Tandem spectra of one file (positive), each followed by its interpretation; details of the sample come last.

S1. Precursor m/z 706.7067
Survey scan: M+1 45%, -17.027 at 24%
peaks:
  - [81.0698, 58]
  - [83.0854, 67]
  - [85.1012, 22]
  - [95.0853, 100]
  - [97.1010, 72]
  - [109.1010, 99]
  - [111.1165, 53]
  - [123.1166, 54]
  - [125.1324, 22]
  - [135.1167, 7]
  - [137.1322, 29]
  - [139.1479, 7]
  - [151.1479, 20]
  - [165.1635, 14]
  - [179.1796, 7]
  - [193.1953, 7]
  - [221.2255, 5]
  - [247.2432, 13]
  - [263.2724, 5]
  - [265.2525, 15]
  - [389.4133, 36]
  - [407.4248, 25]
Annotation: Ion C46H92NO3+, likely [M+NH4]+ of C46H88O3; structure open. RT = 1231 s Energy setting: 30.
Peak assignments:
81.0698 = C6H9+
83.0854 = C6H11+
85.1012 = C6H13+
95.0853 = C7H11+
97.1010 = C7H13+
109.1010 = C8H13+
111.1165 = C8H15+
123.1166 = C9H15+
125.1324 = C9H17+
135.1167 = C10H15+
137.1322 = C10H17+
139.1479 = C10H19+
151.1479 = C11H19+
165.1635 = C12H21+
179.1796 = C13H23+
193.1953 = C14H25+
221.2255 = C16H29+
263.2724 = C19H35+
265.2525 = C18H33O+
389.4133 = C28H53+
407.4248 = C28H55O+

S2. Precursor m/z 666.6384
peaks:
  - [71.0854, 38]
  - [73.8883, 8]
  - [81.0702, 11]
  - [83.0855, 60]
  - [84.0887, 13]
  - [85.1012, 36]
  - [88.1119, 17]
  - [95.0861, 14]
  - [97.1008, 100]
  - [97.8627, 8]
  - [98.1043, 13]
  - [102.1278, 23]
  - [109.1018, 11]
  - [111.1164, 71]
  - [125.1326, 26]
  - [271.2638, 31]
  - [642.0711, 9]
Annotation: Composition C42H84NO4+; not identified further. RT = 1232 s Energy setting: 30.
Peak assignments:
71.0854 = C5H11+
81.0702 = C6H9+
83.0855 = C6H11+
85.1012 = C6H13+
95.0861 = C7H11+
97.1008 = C7H13+
109.1018 = C8H13+
111.1164 = C8H15+
125.1326 = C9H17+

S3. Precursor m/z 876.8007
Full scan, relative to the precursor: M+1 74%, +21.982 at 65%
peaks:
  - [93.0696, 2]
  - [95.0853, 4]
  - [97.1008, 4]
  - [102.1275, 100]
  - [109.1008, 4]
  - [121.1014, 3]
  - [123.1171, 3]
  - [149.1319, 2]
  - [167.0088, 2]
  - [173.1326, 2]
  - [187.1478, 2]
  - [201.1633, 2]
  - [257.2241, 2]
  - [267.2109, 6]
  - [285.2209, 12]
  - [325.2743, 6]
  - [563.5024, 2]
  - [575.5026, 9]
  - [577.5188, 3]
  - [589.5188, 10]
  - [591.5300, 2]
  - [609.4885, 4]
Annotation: Composition C55H106NO6+; not identified further. RT = 1233 s Energy setting: 30.
Peak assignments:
267.2109 = C20H27+
285.2209 = C20H29O+
575.5026 = C37H67O4+
589.5188 = C38H69O4+

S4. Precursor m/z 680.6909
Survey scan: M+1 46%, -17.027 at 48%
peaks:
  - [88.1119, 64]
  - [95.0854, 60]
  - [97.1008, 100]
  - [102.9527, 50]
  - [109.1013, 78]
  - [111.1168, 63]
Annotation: The ion is best explained as C44H90NO3+. RT = 1235 s Energy setting: 30.
Peak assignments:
95.0854 = C7H11+
97.1008 = C7H13+
109.1013 = C8H13+
111.1168 = C8H15+

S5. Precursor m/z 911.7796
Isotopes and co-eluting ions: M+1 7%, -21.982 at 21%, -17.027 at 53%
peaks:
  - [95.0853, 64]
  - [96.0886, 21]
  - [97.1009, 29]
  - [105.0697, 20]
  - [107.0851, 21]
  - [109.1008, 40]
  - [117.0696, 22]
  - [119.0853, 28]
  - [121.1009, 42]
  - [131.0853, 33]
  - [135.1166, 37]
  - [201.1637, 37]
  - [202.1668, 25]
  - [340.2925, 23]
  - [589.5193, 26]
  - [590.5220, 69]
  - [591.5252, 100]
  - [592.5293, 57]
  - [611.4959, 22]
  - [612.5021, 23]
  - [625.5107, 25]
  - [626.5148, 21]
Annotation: Composition C57H103N2O6+; not identified further. This ion alone may not settle the call. RT = 1238 s Energy setting: 30.
Peak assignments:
95.0853 = C7H11+
97.1009 = C7H13+
105.0697 = C8H9+
107.0851 = C8H11+
109.1008 = C8H13+
117.0696 = C9H9+
119.0853 = C9H11+
121.1009 = C9H13+
131.0853 = C10H11+
135.1166 = C10H15+
201.1637 = C15H21+
589.5193 = C38H69O4+
591.5252 = C40H67N2O+
592.5293 = C37H70NO4+
626.5148 = C40H68NO4+

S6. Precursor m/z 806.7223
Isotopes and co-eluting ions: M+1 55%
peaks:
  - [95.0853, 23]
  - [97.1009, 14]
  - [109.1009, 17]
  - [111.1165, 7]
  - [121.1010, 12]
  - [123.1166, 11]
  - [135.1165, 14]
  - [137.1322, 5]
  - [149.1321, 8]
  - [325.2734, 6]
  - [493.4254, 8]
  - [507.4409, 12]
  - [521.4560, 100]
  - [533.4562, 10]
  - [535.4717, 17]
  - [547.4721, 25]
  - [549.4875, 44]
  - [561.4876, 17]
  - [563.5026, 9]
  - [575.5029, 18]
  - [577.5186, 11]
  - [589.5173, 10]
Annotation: triacylglycerol; TG 47:2; C50H92O6; [M+NH4]+. RT = 1239 s Energy setting: 30.
Peak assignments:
95.0853 = C7H11+
97.1009 = C7H13+
109.1009 = C8H13+
111.1165 = C8H15+
121.1010 = C9H13+
123.1166 = C9H15+
135.1165 = C10H15+
137.1322 = C10H17+
149.1321 = C11H17+
325.2734 = C20H37O3+
493.4254 = C31H57O4+
507.4409 = C32H59O4+
521.4560 = C33H61O4+
533.4562 = C34H61O4+
535.4717 = C34H63O4+
547.4721 = C35H63O4+
549.4875 = C35H65O4+
561.4876 = C36H65O4+
563.5026 = C36H67O4+
575.5029 = C37H67O4+
577.5186 = C37H69O4+
589.5173 = C38H69O4+

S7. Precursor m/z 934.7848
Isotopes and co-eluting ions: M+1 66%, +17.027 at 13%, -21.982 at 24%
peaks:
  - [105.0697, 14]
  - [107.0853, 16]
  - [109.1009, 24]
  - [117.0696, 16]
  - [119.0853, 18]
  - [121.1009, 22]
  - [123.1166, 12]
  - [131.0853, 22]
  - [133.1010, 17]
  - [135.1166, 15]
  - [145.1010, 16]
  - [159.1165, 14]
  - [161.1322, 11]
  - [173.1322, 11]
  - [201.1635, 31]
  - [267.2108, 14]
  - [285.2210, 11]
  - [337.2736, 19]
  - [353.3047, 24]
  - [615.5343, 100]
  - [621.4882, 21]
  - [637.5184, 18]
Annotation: triacylglycerol; TG 57:8; C60H100O6; [M+NH4]+. RT = 1241 s Energy setting: 30.
Peak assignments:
105.0697 = C8H9+
107.0853 = C8H11+
109.1009 = C8H13+
117.0696 = C9H9+
119.0853 = C9H11+
121.1009 = C9H13+
123.1166 = C9H15+
131.0853 = C10H11+
133.1010 = C10H13+
135.1166 = C10H15+
145.1010 = C11H13+
159.1165 = C12H15+
161.1322 = C12H17+
173.1322 = C13H17+
201.1635 = C15H21+
267.2108 = C20H27+
285.2210 = C20H29O+
337.2736 = C21H37O3+
353.3047 = C22H41O3+
615.5343 = C40H71O4+
621.4882 = C41H65O4+
637.5184 = C42H69O4+

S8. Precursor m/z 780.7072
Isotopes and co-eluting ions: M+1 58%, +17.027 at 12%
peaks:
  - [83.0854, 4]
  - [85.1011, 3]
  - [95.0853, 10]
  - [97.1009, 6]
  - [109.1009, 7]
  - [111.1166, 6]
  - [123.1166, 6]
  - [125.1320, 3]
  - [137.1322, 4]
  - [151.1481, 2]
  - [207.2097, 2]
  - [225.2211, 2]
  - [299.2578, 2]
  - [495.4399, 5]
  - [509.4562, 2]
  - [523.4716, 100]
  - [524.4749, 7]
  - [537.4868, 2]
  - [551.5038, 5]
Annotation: Best ion formula, uncertain: C48H94NO6+. RT = 1241 s Energy setting: 30.
Peak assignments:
83.0854 = C6H11+
95.0853 = C7H11+
97.1009 = C7H13+
109.1009 = C8H13+
111.1166 = C8H15+
123.1166 = C9H15+
137.1322 = C10H17+
495.4399 = C31H59O4+
523.4716 = C33H63O4+
551.5038 = C35H67O4+

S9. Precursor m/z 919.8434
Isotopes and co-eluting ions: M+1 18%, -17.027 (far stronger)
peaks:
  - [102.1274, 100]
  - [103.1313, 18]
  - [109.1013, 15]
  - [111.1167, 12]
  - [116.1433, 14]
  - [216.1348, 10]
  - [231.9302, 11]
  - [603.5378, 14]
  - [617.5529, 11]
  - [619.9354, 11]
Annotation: Composition C57H111N2O6+; not identified further. This ion alone may not settle the call. RT = 1241 s Energy setting: 30.
Peak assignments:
102.1274 = C6H16N+
109.1013 = C8H13+
111.1167 = C8H15+
116.1433 = C7H18N+

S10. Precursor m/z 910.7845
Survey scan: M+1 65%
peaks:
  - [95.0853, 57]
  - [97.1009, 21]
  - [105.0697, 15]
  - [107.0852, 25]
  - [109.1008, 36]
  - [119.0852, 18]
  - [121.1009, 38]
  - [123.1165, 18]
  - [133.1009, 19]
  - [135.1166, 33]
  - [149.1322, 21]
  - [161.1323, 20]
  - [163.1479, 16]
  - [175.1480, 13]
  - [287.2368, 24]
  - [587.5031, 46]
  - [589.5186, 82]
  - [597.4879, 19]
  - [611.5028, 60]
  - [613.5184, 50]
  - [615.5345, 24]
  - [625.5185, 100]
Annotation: [M+NH4]+ of TG 55:6, C58H100O6 (rule-based lipid annotation). RT = 1244 s Energy setting: 30.
Peak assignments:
95.0853 = C7H11+
97.1009 = C7H13+
105.0697 = C8H9+
107.0852 = C8H11+
109.1008 = C8H13+
119.0852 = C9H11+
121.1009 = C9H13+
123.1165 = C9H15+
133.1009 = C10H13+
135.1166 = C10H15+
149.1322 = C11H17+
161.1323 = C12H17+
163.1479 = C12H19+
175.1480 = C13H19+
287.2368 = C20H31O+
587.5031 = C38H67O4+
589.5186 = C38H69O4+
597.4879 = C39H65O4+
611.5028 = C40H67O4+
613.5184 = C40H69O4+
615.5345 = C40H71O4+
625.5185 = C41H69O4+

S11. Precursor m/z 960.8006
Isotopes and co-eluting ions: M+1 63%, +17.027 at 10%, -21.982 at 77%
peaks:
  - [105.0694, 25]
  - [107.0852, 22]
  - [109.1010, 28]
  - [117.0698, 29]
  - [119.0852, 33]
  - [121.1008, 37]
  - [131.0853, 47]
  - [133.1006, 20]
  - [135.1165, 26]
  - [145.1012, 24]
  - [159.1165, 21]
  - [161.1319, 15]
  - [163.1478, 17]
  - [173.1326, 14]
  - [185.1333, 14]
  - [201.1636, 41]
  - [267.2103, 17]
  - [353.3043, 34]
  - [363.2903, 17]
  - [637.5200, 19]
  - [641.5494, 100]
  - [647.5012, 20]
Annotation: Lipid: TG 59:9 (C62H102O6, [M+NH4]+). RT = 1244 s Energy setting: 30.
Peak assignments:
105.0694 = C8H9+
107.0852 = C8H11+
109.1010 = C8H13+
117.0698 = C9H9+
119.0852 = C9H11+
121.1008 = C9H13+
131.0853 = C10H11+
133.1006 = C10H13+
135.1165 = C10H15+
145.1012 = C11H13+
159.1165 = C12H15+
161.1319 = C12H17+
163.1478 = C12H19+
173.1326 = C13H17+
201.1636 = C15H21+
267.2103 = C20H27+
353.3043 = C22H41O3+
363.2903 = C26H37N+•
641.5494 = C42H73O4+
647.5012 = C43H67O4+

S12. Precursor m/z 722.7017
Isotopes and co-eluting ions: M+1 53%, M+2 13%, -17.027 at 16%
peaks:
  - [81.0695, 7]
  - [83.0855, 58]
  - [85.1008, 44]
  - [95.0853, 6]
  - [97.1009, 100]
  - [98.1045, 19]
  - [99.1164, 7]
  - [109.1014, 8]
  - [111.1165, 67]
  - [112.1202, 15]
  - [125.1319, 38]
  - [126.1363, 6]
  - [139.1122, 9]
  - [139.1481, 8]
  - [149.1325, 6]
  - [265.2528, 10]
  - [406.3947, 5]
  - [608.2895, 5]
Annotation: Best ion formula, uncertain: C46H92NO4+. RT = 1244 s Energy setting: 30.
Peak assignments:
81.0695 = C6H9+
83.0855 = C6H11+
85.1008 = C6H13+
95.0853 = C7H11+
97.1009 = C7H13+
99.1164 = C7H15+
109.1014 = C8H13+
111.1165 = C8H15+
125.1319 = C9H17+
139.1122 = C9H15O+
139.1481 = C10H19+
149.1325 = C11H17+
265.2528 = C18H33O+

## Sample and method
Sample origin: Caenorhabditis elegans
Acquired on: Thermo Orbitrap ID-X Tribrid
Method: positive mode lipidomics, C18
Medium: NGM plates with OP50, 51 mM NaCl
Material: whole worms (day 1 adults)
Time: day 1 adult
Genotype: wild type
Run details: sample source: C.Elegans tissue
Title: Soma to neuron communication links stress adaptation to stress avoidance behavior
